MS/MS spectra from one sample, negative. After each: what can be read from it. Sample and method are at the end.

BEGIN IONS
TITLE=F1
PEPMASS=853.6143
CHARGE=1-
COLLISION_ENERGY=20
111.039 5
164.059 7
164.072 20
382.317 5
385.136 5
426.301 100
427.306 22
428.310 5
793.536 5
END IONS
Ion formula C54H81N2O6-; adduct and structure open. Class: Carboxylic acids and derivatives. Eluted at 153 s.
Peak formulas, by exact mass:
- 793.536 = C52H73O6-
- 426.301 = C27H40NO3-
- 385.136 = C27H17N2O-
- 164.072 = C9H10NO2-

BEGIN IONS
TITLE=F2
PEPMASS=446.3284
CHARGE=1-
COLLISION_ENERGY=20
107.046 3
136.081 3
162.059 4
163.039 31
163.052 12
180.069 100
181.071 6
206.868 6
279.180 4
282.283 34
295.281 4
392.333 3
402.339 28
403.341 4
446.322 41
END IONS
Ion formula C27H44NO4-; adduct and structure open. Class: Carboxylic acids and derivatives. Eluted at 158 s.
Peak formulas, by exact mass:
- 402.339 = C26H44NO2-
- 282.283 = C18H36NO-
- 180.069 = C9H10NO3-
- 163.039 = C9H7O3-

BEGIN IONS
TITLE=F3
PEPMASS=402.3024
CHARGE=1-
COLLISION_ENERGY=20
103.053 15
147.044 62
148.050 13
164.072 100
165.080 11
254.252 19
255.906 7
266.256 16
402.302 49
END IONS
[M-H]- of C25H41NO3: Phe-C16:0, CCCCCCCCCCCCCCCC(=O)NC(Cc1ccccc1)C(=O)O, or an isomer much like it. Class: Carboxylic acids and derivatives. Eluted at 161 s.
Ranked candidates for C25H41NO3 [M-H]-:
- Phe-C16:0, CCCCCCCCCCCCCCCC(=O)NC(Cc1ccccc1)C(=O)O 0.90
- something else 0.10
Peak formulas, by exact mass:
- 402.302 = precursor
- 164.072 = C9H10NO2-
- 147.044 = C9H7O2-

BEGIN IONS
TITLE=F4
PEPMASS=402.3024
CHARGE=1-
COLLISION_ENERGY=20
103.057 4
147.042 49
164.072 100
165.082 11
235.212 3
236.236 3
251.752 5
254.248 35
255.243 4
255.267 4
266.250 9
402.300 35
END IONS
[M-H]- of C25H41NO3: Phe-C16:0, CCCCCCCCCCCCCCCC(=O)NC(Cc1ccccc1)C(=O)O, or an isomer much like it. Class: Carboxylic acids and derivatives. Eluted at 161 s.
Ranked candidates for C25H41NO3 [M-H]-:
- Phe-C16:0, CCCCCCCCCCCCCCCC(=O)NC(Cc1ccccc1)C(=O)O 0.92
- something else 0.08
Peak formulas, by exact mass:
- 402.300 = precursor
- 266.250 = C17H32NO-
- 254.248 = C16H32NO-
- 164.072 = C9H10NO2-
- 103.057 = C8H7-

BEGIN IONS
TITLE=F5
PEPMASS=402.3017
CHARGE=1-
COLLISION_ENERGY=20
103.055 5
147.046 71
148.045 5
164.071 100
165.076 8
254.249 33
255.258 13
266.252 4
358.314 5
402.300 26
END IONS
Ion formula C25H40NO3-; adduct and structure open. Class: Carboxylic acids and derivatives. Eluted at 162 s.
Peak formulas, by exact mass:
- 402.300 = precursor
- 358.314 = C24H40NO-
- 266.252 = C17H32NO-
- 254.249 = C16H32NO-
- 164.071 = C9H10NO2-
- 147.046 = C9H7O2-
- 103.055 = C8H7-

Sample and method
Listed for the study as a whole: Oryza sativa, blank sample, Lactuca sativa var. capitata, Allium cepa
Instrument: Waters Xevo G2 Q-Tof
Sample: growth med: soil (promix and vermiculite); organism: Lagenaria siceraria; tissue: leaf, stem
Project: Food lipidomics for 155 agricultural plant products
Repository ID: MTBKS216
